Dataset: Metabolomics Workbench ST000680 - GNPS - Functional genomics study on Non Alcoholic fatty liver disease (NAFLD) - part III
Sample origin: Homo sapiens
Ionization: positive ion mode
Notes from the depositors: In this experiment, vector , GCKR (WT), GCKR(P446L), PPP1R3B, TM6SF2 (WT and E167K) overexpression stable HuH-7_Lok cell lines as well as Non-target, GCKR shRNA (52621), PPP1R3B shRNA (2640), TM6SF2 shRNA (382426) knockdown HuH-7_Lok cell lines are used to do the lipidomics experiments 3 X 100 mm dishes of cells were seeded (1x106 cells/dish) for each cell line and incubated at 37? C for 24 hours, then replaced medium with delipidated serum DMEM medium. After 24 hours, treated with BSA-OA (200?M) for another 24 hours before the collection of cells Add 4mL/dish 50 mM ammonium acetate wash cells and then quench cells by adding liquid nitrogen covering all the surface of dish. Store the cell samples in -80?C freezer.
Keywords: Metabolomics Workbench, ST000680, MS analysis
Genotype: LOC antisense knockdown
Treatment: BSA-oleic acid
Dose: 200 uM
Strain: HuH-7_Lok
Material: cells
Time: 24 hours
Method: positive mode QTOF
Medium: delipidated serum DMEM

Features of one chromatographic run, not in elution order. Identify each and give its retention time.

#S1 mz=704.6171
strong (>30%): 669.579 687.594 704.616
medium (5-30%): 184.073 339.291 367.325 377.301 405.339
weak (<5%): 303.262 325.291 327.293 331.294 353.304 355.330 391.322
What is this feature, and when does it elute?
Likely formula C44H78O5 ([M+NH4]+, ion C44H82NO5+). (p = 0.98). Elutes at 8.6 min.
Peaks:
  m/z 704.616 precursor
  m/z 687.594 C44H79O5+ (NH3 lost)
  m/z 669.579 C44H77O4+ (H2O + NH3 lost)
  m/z 391.322 C25H43O3+
  m/z 367.325 C26H41N+•
  m/z 353.304 C22H41O3+

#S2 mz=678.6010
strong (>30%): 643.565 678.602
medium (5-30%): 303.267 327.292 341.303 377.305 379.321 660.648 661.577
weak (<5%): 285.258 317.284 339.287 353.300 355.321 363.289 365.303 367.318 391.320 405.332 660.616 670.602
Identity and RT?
Fragments are those of a diacylglycerol. Mass fits DG 18:0_21:3, C42H76O5, as [M+NH4]+. Chain lengths come from the fragments; sn-positions and double-bond positions are open. Elutes at 8.4 min.
Peaks:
  m/z 678.602 precursor
  m/z 661.577 C42H77O5+ (NH3 lost)
  m/z 643.565 C42H75O4+ (H2O + NH3 lost)
  m/z 391.320 C25H43O3+
  m/z 379.321 C24H43O3+
  m/z 377.305 C24H41O3+
  m/z 355.321 C22H43O3+
  m/z 341.303 C21H41O3+
  m/z 339.287 C21H39O3+
  m/z 303.267 C21H35O+

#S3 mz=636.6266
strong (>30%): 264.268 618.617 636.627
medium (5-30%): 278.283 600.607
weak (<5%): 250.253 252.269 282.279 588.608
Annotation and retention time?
Cer 18:1;O2/23:0, C41H81NO3, [M+H]+; ceramide by its class-specific fragments. Elutes at 8.6 min.
Peaks:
  m/z 636.627 precursor
  m/z 618.617 C41H80NO2+ (H2O lost)
  m/z 600.607 C41H78NO+ (2 H2O lost)
  m/z 282.279 C18H36NO+
  m/z 278.283 C19H36N+
  m/z 264.268 C18H34N+

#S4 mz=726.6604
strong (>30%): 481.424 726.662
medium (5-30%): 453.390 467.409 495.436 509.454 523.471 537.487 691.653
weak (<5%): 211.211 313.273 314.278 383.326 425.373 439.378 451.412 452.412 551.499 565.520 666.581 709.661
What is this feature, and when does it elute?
Level 3: TG 41:0 | C44H84O6 | [M+NH4]+. Sum composition; the individual chains are not resolved. Elutes at 9.6 min.
Peaks:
  m/z 726.662 precursor
  m/z 565.520 C36H69O4+
  m/z 537.487 C34H65O4+
  m/z 523.471 C33H63O4+
  m/z 509.454 C32H61O4+
  m/z 481.424 C30H57O4+
  m/z 467.409 C29H55O4+
  m/z 439.378 C27H51O4+
  m/z 313.273 C19H37O3+

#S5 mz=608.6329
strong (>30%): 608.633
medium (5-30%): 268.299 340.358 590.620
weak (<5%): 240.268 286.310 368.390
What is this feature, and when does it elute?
Likely formula C40H81NO2 ([M+H]+, ion C40H82NO2+). (p = 1.00). Elutes at 8.9 min.
Peaks:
  m/z 608.633 precursor
  m/z 590.620 C40H80NO+ (H2O lost)
  m/z 368.390 C24H50NO+
  m/z 340.358 C22H46NO+
  m/z 286.310 C18H40NO+
  m/z 268.299 C18H38N+
  m/z 240.268 C16H34N+
Structure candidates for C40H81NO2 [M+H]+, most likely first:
  N-[(2S,3R)-3-hydroxyoctadecan-2-yl]docosanamide, CCCCCCCCCCCCCCCCCCCCCC(=O)NC(C)C(O)CCCCCCCCCCCCCCC (0.30)
  CCCCCCCCCCCCCCCCCCCCCC(=O)NC(CO)CCCCCCCCCCCCCCCC (in silico) (0.05)
  none of these (0.65)

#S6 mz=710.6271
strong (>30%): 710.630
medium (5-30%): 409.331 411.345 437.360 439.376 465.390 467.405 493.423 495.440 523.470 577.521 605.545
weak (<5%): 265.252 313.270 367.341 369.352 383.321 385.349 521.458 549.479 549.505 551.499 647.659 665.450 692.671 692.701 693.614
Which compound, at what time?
Composition C43H84NO6+; not identified further. Class: Glycerolipids. (p = 1.00). Elutes at 9.2 min.
Peaks:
  m/z 710.630 precursor
  m/z 523.470 C33H63O4+
  m/z 521.458 C33H61O4+
  m/z 495.440 C31H59O4+
  m/z 493.423 C31H57O4+
  m/z 439.376 C27H51O4+
  m/z 437.360 C27H49O4+
  m/z 411.345 C25H47O4+
  m/z 409.331 C25H45O4+

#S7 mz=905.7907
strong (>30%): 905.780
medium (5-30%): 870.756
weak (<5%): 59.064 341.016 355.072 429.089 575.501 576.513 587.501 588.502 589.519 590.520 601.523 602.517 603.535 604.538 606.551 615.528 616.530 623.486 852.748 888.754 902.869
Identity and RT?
Composition C55H105N2O7+; not identified further. This ion alone may not settle the call. (p = 0.94). Elutes at 9.3 min.
Peaks:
  m/z 905.780 precursor
  m/z 870.756 C55H100NO6+ (H2O + NH3 lost)
  m/z 623.486 C37H67O7+
  m/z 616.530 C39H70NO4+
  m/z 615.528 C35H71N2O6+
  m/z 603.535 C39H71O4+
  m/z 589.519 C38H69O4+

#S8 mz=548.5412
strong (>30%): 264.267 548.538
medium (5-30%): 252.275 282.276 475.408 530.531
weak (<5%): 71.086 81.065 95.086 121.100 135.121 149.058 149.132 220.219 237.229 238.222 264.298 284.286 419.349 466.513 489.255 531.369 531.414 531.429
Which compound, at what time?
Level 3: Cer 18:1;O2/18:0 | C36H71NO3 | [M+H-H2O]+. Double-bond positions are not determined. Elutes at 8.8 min.
Peaks:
  m/z 548.538 precursor
  m/z 530.531 C36H68NO+ (H2O lost)
  m/z 264.267 C18H34N+
  m/z 121.100 C9H13+

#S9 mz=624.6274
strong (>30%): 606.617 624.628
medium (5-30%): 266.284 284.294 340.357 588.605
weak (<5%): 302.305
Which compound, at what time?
Cer 40:0;O2, C40H81NO3, [M+H]+ (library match). Only the total of carbons and double bonds is known. Elutes at 8.6 min.
Peaks:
  m/z 624.628 precursor
  m/z 606.617 C40H80NO2+ (H2O lost)
  m/z 588.605 C40H78NO+ (2 H2O lost)
  m/z 340.357 C22H46NO+
  m/z 302.305 C18H40NO2+
  m/z 284.294 C18H38NO+
  m/z 266.284 C18H36N+

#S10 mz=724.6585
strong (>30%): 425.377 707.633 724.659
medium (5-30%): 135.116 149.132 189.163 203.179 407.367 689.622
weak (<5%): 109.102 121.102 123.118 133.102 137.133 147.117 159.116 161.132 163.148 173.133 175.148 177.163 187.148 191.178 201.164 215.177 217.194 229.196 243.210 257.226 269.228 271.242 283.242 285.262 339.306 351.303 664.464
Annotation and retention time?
Likely formula C48H82O3 ([M+NH4]+, ion C48H86NO3+). (p = 0.82). Elutes at 9.2 min.
Peaks:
  m/z 724.659 precursor
  m/z 707.633 C48H83O3+ (NH3 lost)
  m/z 689.622 C48H81O2+ (H2O + NH3 lost)
  m/z 425.377 C30H49O+
  m/z 407.367 C30H47+
  m/z 351.303 C26H39+
  m/z 339.306 C25H39+
  m/z 283.242 C21H31+
  m/z 271.242 C20H31+
  m/z 257.226 C19H29+
  m/z 243.210 C18H27+
  m/z 229.196 C17H25+
  m/z 217.194 C16H25+
  m/z 203.179 C15H23+
  m/z 201.164 C15H21+
  m/z 191.178 C14H23+
  m/z 189.163 C14H21+
  m/z 187.148 C14H19+
  m/z 177.163 C13H21+
  m/z 175.148 C13H19+
  m/z 173.133 C13H17+
  m/z 163.148 C12H19+
  m/z 161.132 C12H17+
  m/z 159.116 C12H15+
  m/z 149.132 C11H17+
  m/z 147.117 C11H15+
  m/z 137.133 C10H17+
  m/z 135.116 C10H15+
  m/z 133.102 C10H13+

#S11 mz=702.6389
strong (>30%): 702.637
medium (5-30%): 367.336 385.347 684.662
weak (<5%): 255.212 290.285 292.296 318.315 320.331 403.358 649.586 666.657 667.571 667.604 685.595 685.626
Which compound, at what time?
Likely formula C45H80O4 ([M+NH4]+, ion C45H84NO4+). (p = 0.94). Elutes at 9.0 min.
Peaks:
  m/z 702.637 precursor
  m/z 403.358 C27H47O2+
  m/z 385.347 C27H45O+
  m/z 367.336 C27H43+
  m/z 290.285 C20H36N+
Structure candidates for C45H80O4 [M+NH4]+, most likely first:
  CCCCCCCCC(O)C(O)CCCCCCCC(=O)OC1CCC2(C)C(=CCC3C2CCC2(C)C(C(C)CCCC(C)C)CCC32)C1 (0.05)
  CCCCCCCCC=CCCCCCCCC(=O)OC1CCC2(C)C3CCC4(C)C(C(C)CCCC(C)C)CCC4C3CC(O)C2(O)C1 (in silico) (0.05)
  CCCCCCC(O)CCCCCCCCCCC(=O)OC1CC(O)CC2=CCC3C4CCC(C(C)CCCC(C)C)C4(C)CCC3C21C (0.04)
  CCCCCCCCC=CCCCCCCCC(=O)OC1CC2C3CCC(C(C)CCCC(C)C)C3(C)CCC2C2(C)CCC(O)CC12O (in silico) (0.03)
  none of these (0.83)

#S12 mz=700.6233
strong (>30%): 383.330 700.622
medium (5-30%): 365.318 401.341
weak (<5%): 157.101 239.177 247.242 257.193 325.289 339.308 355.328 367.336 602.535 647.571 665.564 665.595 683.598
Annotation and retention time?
Likely formula C45H78O4 ([M+NH4]+, ion C45H82NO4+). Class: Steroids and steroid derivatives. (p = 0.92). Elutes at 9.5 min.
Peaks:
  m/z 700.622 precursor
  m/z 683.598 C45H79O4+ (NH3 lost)
  m/z 401.341 C27H45O2+
  m/z 383.330 C27H43O+
  m/z 365.318 C27H41+

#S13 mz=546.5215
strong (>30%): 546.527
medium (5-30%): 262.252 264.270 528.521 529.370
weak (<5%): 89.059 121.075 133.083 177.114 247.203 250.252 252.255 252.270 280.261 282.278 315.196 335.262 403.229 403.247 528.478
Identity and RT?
Lipid: Cer 36:2;O2 (C36H69NO3, [M+H-H2O]+). Elutes at 8.4 min.
Peaks:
  m/z 546.527 precursor
  m/z 282.278 C18H36NO+
  m/z 264.270 C18H34N+
  m/z 262.252 C18H32N+
  m/z 250.252 C17H32N+

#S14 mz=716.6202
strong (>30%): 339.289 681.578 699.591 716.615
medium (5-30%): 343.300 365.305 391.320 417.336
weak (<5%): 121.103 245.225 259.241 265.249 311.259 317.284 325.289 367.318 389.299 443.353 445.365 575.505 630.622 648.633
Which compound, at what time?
[M+NH4]+ of DG 42:5, C45H78O5 (rule-based lipid annotation). Elutes at 8.4 min.
Peaks:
  m/z 716.615 precursor
  m/z 699.591 C45H79O5+ (NH3 lost)
  m/z 681.578 C45H77O4+ (H2O + NH3 lost)
  m/z 445.365 C29H49O3+
  m/z 417.336 C27H45O3+
  m/z 391.320 C25H43O3+
  m/z 367.318 C23H43O3+
  m/z 365.305 C23H41O3+
  m/z 343.300 C24H39O+
  m/z 339.289 C21H39O3+
  m/z 325.289 C24H37+

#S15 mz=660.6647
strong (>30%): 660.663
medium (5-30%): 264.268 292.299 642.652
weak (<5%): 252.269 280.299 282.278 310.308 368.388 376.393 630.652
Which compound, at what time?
Composition C44H86NO2+; not identified further. (p = 1.00). Elutes at 9.3 min.
Peaks:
  m/z 660.663 precursor
  m/z 642.652 C44H84NO+ (H2O lost)
  m/z 630.652 C43H84NO+ (CH2O lost)
  m/z 292.299 C20H38N+
  m/z 282.278 C18H36NO+
  m/z 280.299 C19H38N+
  m/z 264.268 C18H34N+
  m/z 252.269 C17H34N+
